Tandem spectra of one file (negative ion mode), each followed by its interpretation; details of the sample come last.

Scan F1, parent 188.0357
strong (>30%): 144.044 [C9H6NO- loss of CO2]
weak (<5%): 102.033 116.051
Interpretation: Likely formula C10H7NO3 ([M-H]-, ion C10H6NO3-).
Possible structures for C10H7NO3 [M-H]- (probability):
- Kynurenic acid, O=C(O)c1cc(=O)c2ccccc2[nH]1 32%
- 5-phenyl-1,2-oxazole-4-carboxylic acid, O=C(O)c1cnoc1-c1ccccc1 14%
- 5-phenyl-1,2-oxazole-3-carboxylic acid, O=C(O)c1cc(-c2ccccc2)on1 5%
- not listed 49%

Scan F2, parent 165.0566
strong (>30%): 103.053 [C8H7- loss of CH2O3] 119.047 72.991 101.036
medium (5-30%): 117.032 [C8H5O- loss of CH4O2] 147.042 [C9H7O2- loss of H2O] 77.038 91.053 [C7H7- loss of C2H2O3] 44.995 73.997
weak (<5%): 74.988 149.007
Interpretation: Level 2: 3-phenyllactic acid | C9H10O3 | [M-H]- | O=C(O)C(O)Cc1ccccc1. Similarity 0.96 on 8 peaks.

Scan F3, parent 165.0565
strong (>30%): 119.049 [C8H7O- loss of CH2O2] 103.053 [C8H7- loss of CH2O3] 72.990 101.036
medium (5-30%): 117.032 [C8H5O- loss of CH4O2] 147.043 [C9H7O2- loss of H2O] 91.053 [C7H7- loss of C2H2O3] 44.996 77.035 73.998
weak (<5%): 149.006 74.988
Interpretation: [M-H]-, C9H10O3, O=C(O)C(O)Cc1ccccc1, 3-phenyllactic acid [level 2] Stereochemistry is not determined. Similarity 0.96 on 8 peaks.

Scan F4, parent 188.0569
strong (>30%): 102.054 [C4H8NO2- loss of C3H2O3] 59.011 128.032 [C5H6NO3- loss of C2H4O2] 58.027
medium (5-30%): 54.032 100.074 41.996 84.040
weak (<5%): 98.059 [C5H8NO- loss of C2H2O4] 74.021 41.000 144.064 [C6H10NO3- loss of CO2] 98.021 146.041 126.056 [C6H8NO2- loss of CH2O3] 100.039 [C4H6NO2- loss of C3H4O3] 52.018
Interpretation: [M-H]- of N-acetyl-dl-glutamic acid (C7H11NO5); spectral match. CC(=O)NC(CCC(=O)O)C(=O)O. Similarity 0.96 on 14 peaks.

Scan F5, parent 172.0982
strong (>30%): 130.086 [C6H12NO2- loss of C2H2O]
medium (5-30%): 58.027
weak (<5%): 41.996 82.063 40.999
Interpretation: Likely formula C8H15NO3 ([M-H]-, ion C8H14NO3-).
Possible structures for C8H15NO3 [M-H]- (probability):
- N-acetyl-l-leucine, CC(=O)NC(CC(C)C)C(=O)O 16%
- N-acetyl-d-norleucine, CCCCC(NC(C)=O)C(=O)O 12%
- N-Acetyl-allo-isoleucine, CCC(C)C(NC(C)=O)C(=O)O 8%
- not listed 64%

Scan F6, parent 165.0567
strong (>30%): 119.049 [C8H7O- loss of CH2O2] 103.053 [C8H7- loss of CH2O3] 72.990 101.036
medium (5-30%): 117.032 [C8H5O- loss of CH4O2] 147.043 [C9H7O2- loss of H2O] 91.053 [C7H7- loss of C2H2O3] 44.996 77.035 73.998
weak (<5%): 149.006 74.988
Interpretation: Level 2: 3-phenyllactic acid | C9H10O3 | [M-H]- | O=C(O)C(O)Cc1ccccc1 A positional isomer or stereoisomer could give the same spectrum. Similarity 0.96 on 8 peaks.

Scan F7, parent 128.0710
strong (>30%): 128.069 [C6H10NO2- (precursor)]
medium (5-30%): 82.065 [C5H8N- loss of CH2O2]
weak (<5%): 44.997 [CHO2- loss of C5H9N] 45.988 66.034 [C4H4N- loss of C2H6O2] 67.013 126.051
Interpretation: Composition C6H10NO2-; not identified further.

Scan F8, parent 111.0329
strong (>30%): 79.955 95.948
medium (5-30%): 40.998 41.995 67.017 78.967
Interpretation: No confident match or formula.

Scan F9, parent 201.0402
strong (>30%): 59.012 [C2H3O2-] 61.986
medium (5-30%): 97.996 76.966 95.047 99.004 119.012 93.032 98.954 71.012 [C3H3O2-] 78.955 97.061 113.058 138.943 139.037 [C7H7O3- loss of CH2O3]
weak (<5%): 40.999 55.017 57.033 60.971 66.004 69.031 80.023 80.032 88.994 95.008 100.999 104.032 116.999
Interpretation: Composition C8H9O6-; not identified further.

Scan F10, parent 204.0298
strong (>30%): 160.039 [C9H6NO2- loss of CO2] 116.048
medium (5-30%): 159.031 132.042
weak (<5%): 41.001 131.036 91.016 117.030
Interpretation: Likely formula C10H7NO4 ([M-H]-, ion C10H6NO4-).

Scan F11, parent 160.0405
strong (>30%): 160.040 [C9H6NO2- (precursor)] 116.049 [C8H6N- loss of CO2]
medium (5-30%): 132.042 131.036 91.016 90.033 [C6H4N- loss of C3H2O2] 41.001
weak (<5%): 118.028 [C7H4NO- loss of C2H2O] 104.044 117.028 142.031
Interpretation: Likely formula C9H7NO2 ([M-H]-, ion C9H6NO2-).
Possible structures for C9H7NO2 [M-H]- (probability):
- Quinoline-4,8-diol, Oc1ccnc2c(O)cccc12 13%
- 1,5-isoquinolinediol, O=c1[nH]ccc2c(O)cccc12 5%
- 7-hydroxy-1H-quinolin-4-one, O=c1cc[nH]c2cc(O)ccc12 4%
- not listed 78%

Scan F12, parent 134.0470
strong (>30%): 107.033 92.024 [C4H2N3- loss of CH2N2] 134.045 [C5H4N5- (precursor)] 65.011
medium (5-30%): 68.022 80.963
weak (<5%): 41.010 64.003 66.005 80.023 90.008 53.011 79.014 79.954 90.012 106.017 117.017 132.027
Interpretation: Putatively Adenine (C5H5N5, [M-H]-): Nc1ncnc2[nH]cnc12. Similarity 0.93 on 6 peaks.

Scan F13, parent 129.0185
strong (>30%): 85.027 [C4H5O2- loss of CO2]
medium (5-30%): 41.037 67.016
weak (<5%): 40.997 43.016 56.995 57.034
Interpretation: Likely formula C5H6O4 ([M-H]-, ion C5H5O4-).

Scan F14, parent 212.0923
strong (>30%): 148.038 [C8H6NO2- loss of C2H8O2] 92.048
medium (5-30%): 77.036 104.046 120.042
weak (<5%): 133.017 122.058 65.001 64.968 107.039 121.022 121.050 150.049 180.060
Interpretation: Likely formula C10H15NO4 ([M-H]-, ion C10H14NO4-).

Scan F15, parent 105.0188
strong (>30%): 44.997 [CHO2- loss of C2H4O2] 59.012 [C2H3O2- loss of CH2O2]
medium (5-30%): 56.996 43.017 [C2H3O- loss of CH2O3] 41.001 [C2HO- loss of CH2O2 + H2O] 72.989 75.005 42.999
weak (<5%): 58.001
Interpretation: Composition C3H5O4-; not identified further.

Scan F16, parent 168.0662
strong (>30%): 122.059 [C7H8NO- loss of CH2O2] 108.041 121.049 107.034
medium (5-30%): 150.053 [C8H8NO2- loss of H2O] 138.055 [C7H8NO2- loss of CH2O] 92.049 [C6H6N- loss of C2H4O3] 120.041 135.030 61.986 166.048
weak (<5%): 148.039 136.038 94.062 122.020 149.043 79.016 80.047 94.030 123.026 160.034 41.996 106.027 123.006
Interpretation: [M-H]-, C8H11NO3, Cc1ncc(CO)c(CO)c1O, pyridoxine [level 2] A positional isomer or stereoisomer could give the same spectrum. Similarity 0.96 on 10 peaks.

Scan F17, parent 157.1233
strong (>30%): 59.012 [C2H3O2- loss of C7H14]
medium (5-30%): 61.988 157.122 [C9H17O2- (precursor)] 60.991 61.015 76.965 98.937
weak (<5%): 57.031 69.031 78.964 125.923 139.884
Interpretation: Composition C9H17O2-; not identified further.

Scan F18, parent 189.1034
strong (>30%): 144.043 [C9H6NO- loss of C2H7N]
medium (5-30%): 59.011 129.086 174.076
weak (<5%): 61.987 65.999 119.029 144.065 146.047 41.994 44.994 83.047 91.016 92.021 126.898 147.028 174.027
Interpretation: Likely formula C11H14N2O ([M-H]-, ion C11H13N2O-).
Possible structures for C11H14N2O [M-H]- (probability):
- 5-methoxytryptamine, COc1ccc2[nH]cc(CCN)c2c1 15%
- 6-Methoxytryptamine, COc1ccc2c(CCN)c[nH]c2c1 3%
- not listed 82%

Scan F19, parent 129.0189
strong (>30%): 85.027 [C4H5O2- loss of CO2]
medium (5-30%): 41.037 67.016
weak (<5%): 40.997 43.016 56.995 57.034
Interpretation: Likely formula C5H6O4 ([M-H]-, ion C5H5O4-).

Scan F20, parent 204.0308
strong (>30%): 160.040 [C9H6NO2- loss of CO2] 116.048
medium (5-30%): 159.029 132.042 41.001
weak (<5%): 131.035 91.016
Interpretation: Likely formula C10H7NO4 ([M-H]-, ion C10H6NO4-).
